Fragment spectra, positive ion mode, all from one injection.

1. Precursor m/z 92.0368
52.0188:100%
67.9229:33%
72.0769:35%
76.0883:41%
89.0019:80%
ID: No confident match or formula. Eluted at 9.1 min. CE 30.

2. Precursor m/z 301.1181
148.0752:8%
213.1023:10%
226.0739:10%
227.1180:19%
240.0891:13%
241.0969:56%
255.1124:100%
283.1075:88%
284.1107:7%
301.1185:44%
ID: The ion is C16H17N2O4+. Confidence 1.00. Eluted at 9.1 min. CE 30.
Fragment ions: 301.1185 C16H17N2O4+ (precursor); 283.1075 C16H15N2O3+ loss of H2O; 255.1124 C15H15N2O2+ loss of CH2O2; 241.0969 C14H13N2O2+ loss of C2H4O2; 240.0891 C14H12N2O2+•; 227.1180 C14H15N2O+ loss of C2H2O3; 213.1023 C13H13N2O+ loss of C3H4O3; 148.0752 C9H10NO+

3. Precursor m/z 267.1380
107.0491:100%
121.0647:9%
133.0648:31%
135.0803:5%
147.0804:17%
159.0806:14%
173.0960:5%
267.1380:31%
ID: The ion is C18H19O2+. Confidence 1.00. Eluted at 9.2 min. CE 30.
Fragment ions: 267.1380 C18H19O2+ (precursor); 173.0960 C12H13O+ loss of C6H6O; 159.0806 C11H11O+; 147.0804 C10H11O+; 135.0803 C9H11O+; 133.0648 C9H9O+; 121.0647 C8H9O+; 107.0491 C7H7O+

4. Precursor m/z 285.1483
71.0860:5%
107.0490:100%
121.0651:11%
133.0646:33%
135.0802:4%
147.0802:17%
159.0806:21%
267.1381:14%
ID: C18H22O4, seen as [M+H-H2O]+. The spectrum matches Enterodiol, OCC(Cc1cccc(O)c1)C(CO)Cc1cccc(O)c1 (MSI level 2). Eluted at 9.2 min. CE 30.
Fragment ions: 267.1381 C18H19O2+ loss of H2O; 159.0806 C11H11O+; 147.0802 C10H11O+; 135.0802 C9H11O+; 133.0646 C9H9O+; 121.0651 C8H9O+; 107.0490 C7H7O+ (*Cc1cccc(O)c1)

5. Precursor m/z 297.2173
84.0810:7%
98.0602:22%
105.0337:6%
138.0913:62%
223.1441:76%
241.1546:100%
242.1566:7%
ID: Tentative composition C16H29N2O3+. Confidence 0.73. Eluted at 9.2 min. CE 30.
Fragment ions: 241.1546 C12H21N2O3+ loss of C4H8; 223.1441 C12H19N2O2+ loss of C4H10O; 138.0913 C8H12NO+; 105.0337 C7H5O+; 98.0602 C5H8NO+; 84.0810 C5H10N+

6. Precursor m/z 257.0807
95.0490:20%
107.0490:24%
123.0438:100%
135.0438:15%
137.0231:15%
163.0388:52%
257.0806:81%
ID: Neutral formula C15H12O4 ([M+H]+); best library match Dihydrodaidzein, SMILES O=C1c2ccc(O)cc2OCC1c1ccc(O)cc1. Eluted at 9.3 min. CE 30.
Fragment ions: 257.0806 C15H13O4+ (precursor); 163.0388 C9H7O3+ (*C1COc2cc(O)ccc2C1=O); 137.0231 C7H5O3+; 135.0438 C8H7O2+; 123.0438 C7H7O2+; 107.0490 C7H7O+; 95.0490 C6H7O+ (*c1ccc(O)cc1)

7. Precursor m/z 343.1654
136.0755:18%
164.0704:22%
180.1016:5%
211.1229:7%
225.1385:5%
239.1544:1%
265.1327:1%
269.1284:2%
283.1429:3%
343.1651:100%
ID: The ion is C19H23N2O4+. Possibly formed in the source. Confidence 0.94. Eluted at 9.5 min. CE 30.
Fragment ions: 343.1651 C19H23N2O4+ (precursor); 283.1429 C17H19N2O2+ loss of C2H4O2; 269.1284 C16H17N2O2+ loss of C3H6O2; 265.1327 C17H17N2O+ loss of C2H6O3; 239.1544 C16H19N2+; 225.1385 C15H17N2+; 211.1229 C14H15N2+; 180.1016 C10H14NO2+; 164.0704 C9H10NO2+; 136.0755 C8H10NO+

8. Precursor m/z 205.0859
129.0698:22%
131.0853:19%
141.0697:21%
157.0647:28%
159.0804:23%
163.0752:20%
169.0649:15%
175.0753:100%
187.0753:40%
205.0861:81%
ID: The ion is C12H13O3+. Confidence 1.00. Eluted at 9.6 min. CE 30.
Fragment ions: 205.0861 C12H13O3+ (precursor); 187.0753 C12H11O2+ loss of H2O; 175.0753 C11H11O2+ loss of CH2O; 169.0649 C12H9O+ loss of 2 H2O; 163.0752 C10H11O2+ loss of C2H2O; 159.0804 C11H11O+ loss of CH2O2; 157.0647 C11H9O+ loss of CH4O2; 141.0697 C11H9+ loss of CH2O2 + H2O; 131.0853 C10H11+ loss of C2H2O3; 129.0698 C10H9+ loss of C2H4O3

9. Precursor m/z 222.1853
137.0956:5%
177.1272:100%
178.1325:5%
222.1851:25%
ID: The ion is C14H24NO+. Confidence 0.99. Eluted at 9.6 min. CE 30.
Fragment ions: 222.1851 C14H24NO+ (precursor); 177.1272 C12H17O+ loss of C2H7N; 137.0956 C9H13O+ loss of C5H11N

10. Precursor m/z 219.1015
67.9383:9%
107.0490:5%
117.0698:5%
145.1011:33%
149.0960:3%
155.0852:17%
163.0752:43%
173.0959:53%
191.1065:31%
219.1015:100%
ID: The ion is C13H15O3+. Likely class: Phenylpropanoic acids. Confidence 1.00. Eluted at 9.8 min. CE 30.
Fragment ions: 219.1015 C13H15O3+ (precursor); 191.1065 C12H15O2+ loss of CO; 173.0959 C12H13O+ loss of CH2O2; 163.0752 C10H11O2+ loss of C3H4O; 155.0852 C12H11+ loss of CH2O2 + H2O; 149.0960 C10H13O+ loss of C3H2O2; 145.1011 C11H13+ loss of C2H2O3; 117.0698 C9H9+; 107.0490 C7H7O+

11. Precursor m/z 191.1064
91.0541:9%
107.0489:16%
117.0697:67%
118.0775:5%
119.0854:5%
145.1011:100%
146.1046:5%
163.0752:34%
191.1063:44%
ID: The ion is C12H15O2+. Possibly formed in the source. Confidence 1.00. Eluted at 9.8 min. CE 30.
Fragment ions: 191.1063 C12H15O2+ (precursor); 163.0752 C10H11O2+ loss of C2H4; 145.1011 C11H13+ loss of CH2O2; 119.0854 C9H11+ loss of C3H4O2; 117.0697 C9H9+ loss of C3H6O2; 107.0489 C7H7O+ loss of C5H8O; 91.0541 C7H7+

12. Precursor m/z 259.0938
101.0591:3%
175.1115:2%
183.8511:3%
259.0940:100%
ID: The ion is C13H16NaO4+. Another ion of the same compound would help confirm this. Confidence 0.97. Eluted at 9.8 min. CE 30.
Fragment ions: 259.0940 C13H16NaO4+ (precursor); 175.1115 C12H15O+ loss of CHNaO3; 101.0591 C5H9O2+

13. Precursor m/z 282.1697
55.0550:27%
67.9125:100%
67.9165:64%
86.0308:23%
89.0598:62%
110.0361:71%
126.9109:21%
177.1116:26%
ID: Unassigned. Eluted at 9.9 min. CE 30.

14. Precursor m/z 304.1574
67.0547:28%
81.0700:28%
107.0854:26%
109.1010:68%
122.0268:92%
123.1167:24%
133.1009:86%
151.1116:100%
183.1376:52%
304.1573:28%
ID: C14H26NO4S+; most likely C14H25NO4S as [M+H]+. No structure assigned. Likely class: Carboxylic acids and derivatives. Confidence 0.97. Eluted at 9.9 min. CE 30.
Fragment ions: 304.1573 C14H26NO4S+ (precursor); 183.1376 C11H19O2+; 151.1116 C10H15O+; 133.1009 C10H13+; 123.1167 C9H15+; 122.0268 C3H8NO2S+; 109.1010 C8H13+; 107.0854 C8H11+; 81.0700 C6H9+; 67.0547 C5H7+

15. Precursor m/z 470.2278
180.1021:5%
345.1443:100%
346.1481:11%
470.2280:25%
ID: Unknown. Eluted at 9.9 min. CE 30.

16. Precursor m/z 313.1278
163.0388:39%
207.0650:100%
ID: C15H21O7+; most likely C15H20O7 as [M+H]+. No structure assigned. Confidence 0.97. Eluted at 10.0 min. CE 30.
Fragment ions: 207.0650 C11H11O4+; 163.0388 C9H7O3+
Ranked candidates for C15H20O7 [M+H]+: 11% COC(=O)c1ccc(C(=O)OCCOCCOCCO)cc1 (in silico); 4% COC(=O)c1ccccc1C(=O)OCCOCCOCCO (in silico); 85% not listed

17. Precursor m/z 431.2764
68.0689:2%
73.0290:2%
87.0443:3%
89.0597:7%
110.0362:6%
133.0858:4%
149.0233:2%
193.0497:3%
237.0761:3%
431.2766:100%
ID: [M+Na]+ of C24H40O5: cholic acid, CC(CCC(=O)O)C1CCC2C3C(O)CC4CC(O)CCC4(C)C3CC(O)C12C, or an isomer much like it. Likely class: Steroids and steroid derivatives. Another ion of the same compound would help confirm this. Confidence 0.93. Eluted at 10.1 min. CE 30.
Fragment ions: 431.2766 C24H40NaO5+ (precursor); 193.0497 C10H9O4+; 149.0233 C8H5O3+; 110.0362 C6H6O2+•; 87.0443 C4H7O2+; 73.0290 C3H5O2+

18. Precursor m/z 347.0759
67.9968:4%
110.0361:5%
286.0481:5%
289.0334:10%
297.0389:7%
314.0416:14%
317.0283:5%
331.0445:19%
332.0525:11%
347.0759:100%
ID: Tentative: Axillarin (C17H14O8, [M+H]+), COc1c(O)cc2oc(-c3ccc(O)c(O)c3)c(OC)c(=O)c2c1O, or a close isomer. Eluted at 10.2 min. CE 30.
Fragment ions: 347.0759 C17H15O8+ (precursor); 332.0525 C16H12O8+•; 331.0445 C16H11O8+ loss of CH4; 317.0283 C15H9O8+ loss of C2H6; 314.0416 C16H10O7+•; 297.0389 C16H9O6+ loss of CH6O2; 289.0334 C14H9O7+ loss of C3H6O; 286.0481 C15H10O6+•

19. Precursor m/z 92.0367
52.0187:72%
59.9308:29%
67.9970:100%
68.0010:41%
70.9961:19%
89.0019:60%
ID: Unknown. Eluted at 10.3 min. CE 30.

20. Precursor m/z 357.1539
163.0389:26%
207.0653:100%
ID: C17H25O8+; most likely C17H24O8 as [M+H]+. No structure assigned. Confidence 0.98. Eluted at 10.3 min. CE 30.
Fragment ions: 207.0653 C11H11O4+; 163.0389 C9H7O3+
Ranked candidates for C17H24O8 [M+H]+: 9% COC(=O)c1ccc(C(=O)OCCOCCOCCOCCO)cc1 (in silico); 6% O=C(O)c1ccc2c(c1)OCCOCCOCCOCCOCCO2; 3% O=C(C=Cc1ccc(O)c(O)c1)OCCOCCOCCOCCO (in silico); 82% not listed

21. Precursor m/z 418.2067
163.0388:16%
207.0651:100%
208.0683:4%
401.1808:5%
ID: Formula only (level 4): C19H28O9, [M+NH4]+. Eluted at 10.5 min. CE 30.
Fragment ions: 401.1808 C19H29O9+ loss of NH3; 207.0651 C11H11O4+; 163.0388 C9H7O3+

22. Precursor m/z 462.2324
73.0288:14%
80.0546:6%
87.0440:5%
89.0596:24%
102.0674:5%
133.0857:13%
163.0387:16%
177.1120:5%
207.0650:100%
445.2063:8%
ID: C21H36NO10+; most likely C21H32O10 as [M+NH4]+. No structure assigned. Confidence 0.92. Eluted at 10.7 min. CE 30.
Fragment ions: 445.2063 C21H33O10+ loss of NH3; 207.0650 C11H11O4+; 177.1120 C8H17O4+; 163.0387 C9H7O3+; 133.0857 C6H13O3+; 89.0596 C4H9O2+; 87.0440 C4H7O2+; 73.0288 C3H5O2+

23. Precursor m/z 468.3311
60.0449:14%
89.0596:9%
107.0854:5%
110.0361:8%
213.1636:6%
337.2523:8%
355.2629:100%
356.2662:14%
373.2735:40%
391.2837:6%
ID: The ion is C26H46NO6+. Confidence 0.91. Eluted at 11.1 min. CE 30.
Fragment ions: 391.2837 C24H39O4+ loss of C2H7NO2; 373.2735 C24H37O3+ loss of C2H9NO3; 355.2629 C24H35O2+; 337.2523 C24H33O+; 213.1636 C16H21+; 107.0854 C8H11+

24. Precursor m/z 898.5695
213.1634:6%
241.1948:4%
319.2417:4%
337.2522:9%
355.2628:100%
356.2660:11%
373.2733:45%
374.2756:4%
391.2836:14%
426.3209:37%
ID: Unknown. Eluted at 11.2 min. CE 30.

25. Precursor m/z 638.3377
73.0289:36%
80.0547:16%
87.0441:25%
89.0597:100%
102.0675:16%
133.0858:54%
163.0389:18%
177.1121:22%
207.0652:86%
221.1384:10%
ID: C29H52NO14+; most likely C29H48O14 as [M+NH4]+. No structure assigned. Confidence 0.94. Eluted at 11.2 min. CE 30.
Fragment ions: 221.1384 C10H21O5+; 207.0652 C11H11O4+; 177.1121 C8H17O4+; 163.0389 C9H7O3+; 133.0858 C6H13O3+; 89.0597 C4H9O2+; 87.0441 C4H7O2+; 73.0289 C3H5O2+
Ranked candidates for C29H48O14 [M+NH4]+: 9% COC(=O)c1ccccc1C(=O)OCCOCCOCCOCCOCCOCCOCCOCCOCCOCCO (in silico); 4% O=C(Cc1ccc(O)cc1)C(=O)OCCOCCOCCOCCOCCOCCOCCOCCOCCOCCO (in silico); 87% not listed

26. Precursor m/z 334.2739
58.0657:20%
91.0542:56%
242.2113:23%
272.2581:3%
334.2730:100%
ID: C21H36NO2+; most likely C21H36NO2 as [M]+. No structure assigned. Likely class: Benzene and substituted derivatives. Confidence 0.98. Eluted at 11.3 min. CE 30.
Fragment ions: 334.2730 C21H36NO2+ (precursor); 242.2113 C14H28NO2+ loss of C7H8; 91.0542 C7H7+; 58.0657 C3H8N+
Ranked candidates for C21H36NO2 [M]+: 20% C[N+](C)(CCCCCCCCCCCC(=O)O)Cc1ccccc1 (in silico); 80% not listed

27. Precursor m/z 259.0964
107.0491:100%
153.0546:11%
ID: C15H15O4+; most likely C15H14O4 as [M+H]+. No structure assigned. Confidence 0.99. Eluted at 11.3 min. CE 30.
Fragment ions: 153.0546 C8H9O3+; 107.0491 C7H7O+
Ranked candidates for C15H14O4 [M+H]+: 49% Davidigenin, O=C(CCc1ccc(O)cc1)c1ccc(O)cc1O; 51% not listed

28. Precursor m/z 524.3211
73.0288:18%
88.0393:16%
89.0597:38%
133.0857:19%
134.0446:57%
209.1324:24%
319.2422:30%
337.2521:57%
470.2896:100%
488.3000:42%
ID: [M+H]+ of C28H45NO8. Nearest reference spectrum Asp-CA, CC(CCC(=O)NC(CC(=O)O)C(=O)O)C1CCC2C3C(O)CC4CC(O)CCC4(C)C3CC(O)C12C; the fit is partial, so an isomer is as likely. Eluted at 11.3 min. CE 30.
Fragment ions: 488.3000 C28H42NO6+ loss of 2 H2O; 470.2896 C28H40NO5+ loss of 3 H2O; 209.1324 C16H17+; 134.0446 C4H8NO4+; 88.0393 C3H6NO2+

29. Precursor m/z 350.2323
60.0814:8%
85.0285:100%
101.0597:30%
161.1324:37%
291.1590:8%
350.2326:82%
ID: No annotation. Eluted at 11.4 min. CE 30.

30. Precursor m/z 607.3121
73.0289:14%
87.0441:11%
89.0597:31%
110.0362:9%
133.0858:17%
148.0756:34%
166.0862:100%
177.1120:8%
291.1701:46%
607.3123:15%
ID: The ion is C33H43N4O7+. Likely class: Tetrapyrroles and derivatives. Confidence 0.92. Eluted at 11.4 min. CE 30.
Fragment ions: 607.3123 C33H43N4O7+ (precursor); 291.1701 C16H23N2O3+; 166.0862 C9H12NO2+; 148.0756 C9H10NO+; 87.0441 C4H7O2+; 73.0289 C3H5O2+

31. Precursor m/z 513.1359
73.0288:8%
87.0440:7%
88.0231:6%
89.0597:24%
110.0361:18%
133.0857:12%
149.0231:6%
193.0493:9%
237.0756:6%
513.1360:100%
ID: C24H26NaO11+; most likely C24H26O11 as [M+Na]+. No structure assigned. Another ion of the same compound would help confirm this. Confidence 0.91. Eluted at 11.5 min. CE 30.
Fragment ions: 513.1360 C24H26NaO11+ (precursor); 237.0756 C12H13O5+; 193.0493 C10H9O4+; 149.0231 C8H5O3+; 133.0857 C6H13O3+; 110.0361 C6H6O2+•; 89.0597 C4H9O2+; 87.0440 C4H7O2+; 73.0288 C3H5O2+

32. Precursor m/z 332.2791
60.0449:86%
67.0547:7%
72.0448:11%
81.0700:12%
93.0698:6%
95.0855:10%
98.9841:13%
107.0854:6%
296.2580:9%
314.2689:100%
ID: C18H38NO4+; most likely C18H37NO4 as [M+H]+. No structure assigned. Confidence 0.93. Eluted at 11.5 min. CE 30.
Fragment ions: 314.2689 C18H36NO3+ loss of H2O; 296.2580 C18H34NO2+ loss of 2 H2O; 107.0854 C8H11+; 95.0855 C7H11+; 93.0698 C7H9+; 81.0700 C6H9+; 72.0448 C3H6NO+; 67.0547 C5H7+; 60.0449 C2H6NO+
Ranked candidates for C18H37NO4 [M+H]+: 14% OCC(O)CCCCCCCCCCC1CCC(O)C(CO)N1; 86% not listed

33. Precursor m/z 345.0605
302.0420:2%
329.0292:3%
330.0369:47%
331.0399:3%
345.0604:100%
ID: The ion is C17H13O8+. Confidence 0.99. Eluted at 11.6 min. CE 30.
Fragment ions: 345.0604 C17H13O8+ (precursor); 330.0369 C16H10O8+•; 329.0292 C16H9O8+ loss of CH4

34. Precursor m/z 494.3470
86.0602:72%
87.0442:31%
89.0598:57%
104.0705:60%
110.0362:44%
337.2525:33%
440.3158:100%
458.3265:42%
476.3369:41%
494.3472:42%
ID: C28H48NO6+; most likely C28H47NO6 as [M+H]+. No structure assigned. Confidence 0.92. Eluted at 11.7 min. CE 30.
Fragment ions: 494.3472 C28H48NO6+ (precursor); 476.3369 C28H46NO5+ loss of H2O; 458.3265 C28H44NO4+ loss of 2 H2O; 440.3158 C28H42NO3+ loss of 3 H2O; 110.0362 C6H6O2+•; 104.0705 C4H10NO2+; 87.0442 C4H7O2+; 86.0602 C4H8NO+

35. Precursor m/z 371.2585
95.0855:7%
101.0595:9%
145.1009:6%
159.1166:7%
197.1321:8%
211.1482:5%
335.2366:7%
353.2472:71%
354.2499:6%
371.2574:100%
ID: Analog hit: Cygnocholic acid | CC(CCC(=O)O)C1CC(O)C2C3C(O)CC4CC(O)CCC4(C)C3CCC12C | [M+H-2H2O]+ | delta -2.0157 | -H2. That gives C24H35O3+. The formula is firmer than the structure. Eluted at 11.7 min. CE 30.
Fragment ions: 371.2574 C24H35O3+ (precursor); 353.2472 C24H33O2+ loss of H2O; 335.2366 C24H31O+ loss of 2 H2O; 211.1482 C16H19+; 197.1321 C15H17+; 159.1166 C12H15+; 145.1009 C11H13+; 95.0855 C7H11+

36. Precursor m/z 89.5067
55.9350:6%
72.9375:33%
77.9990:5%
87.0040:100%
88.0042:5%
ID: No annotation. Eluted at 11.7 min. CE 30.

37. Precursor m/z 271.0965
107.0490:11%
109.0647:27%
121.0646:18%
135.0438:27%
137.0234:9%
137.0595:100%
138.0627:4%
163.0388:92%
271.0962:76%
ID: Level 3: related to the [M+H]+ ion of Dihydrodaidzein, O=C1c2ccc(O)cc2OCC1c1ccc(O)cc1, with +CH2 (+14.0157 Da). Likely C16H14O4, observed as [M+H]+. Probably one more CH2 (methylated form or homolog); the site is not known. Treat the relationship as a lead only. Eluted at 11.7 min. CE 30.
Fragment ions: 271.0962 C16H15O4+ (precursor); 163.0388 C9H7O3+; 137.0595 C8H9O2+; 137.0234 C7H5O3+; 135.0438 C8H7O2+; 121.0646 C8H9O+; 109.0647 C7H9O+; 107.0490 C7H7O+

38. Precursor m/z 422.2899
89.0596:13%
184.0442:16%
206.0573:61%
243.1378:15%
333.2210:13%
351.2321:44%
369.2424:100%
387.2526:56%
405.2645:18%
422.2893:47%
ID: C24H40NO5+; most likely C24H36O5 as [M+NH4]+. No structure assigned. Confidence 0.95. Eluted at 11.8 min. CE 30.
Fragment ions: 422.2893 C24H40NO5+ (precursor); 405.2645 C24H37O5+ loss of NH3; 387.2526 C24H35O4+ loss of H2O + NH3; 369.2424 C24H33O3+ loss of 2 H2O + NH3; 351.2321 C24H31O2+ loss of H9NO3; 333.2210 C24H29O+ loss of H11NO4; 206.0573 C11H10O4+•
Ranked candidates for C24H36O5 [M+NH4]+: 21% 12alpha-hydroxy-3,7-diketocholanic acid, CC(CCC(=O)O)C1CCC2C3C(=O)CC4CC(=O)CCC4(C)C3CC(O)C12C; 5% 6,7-diketolithocholic acid, CC(CCC(=O)O)C1CCC2C3C(=O)C(=O)C4CC(O)CCC4(C)C3CCC12C; 3% CC(CCC(=O)O)C1CCC2C3CC(=O)C4=CC(O)CCC4(C)C3CC(O)C12C; 71% not listed

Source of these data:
Instrument: Thermo Scientific Q Exactive Plus
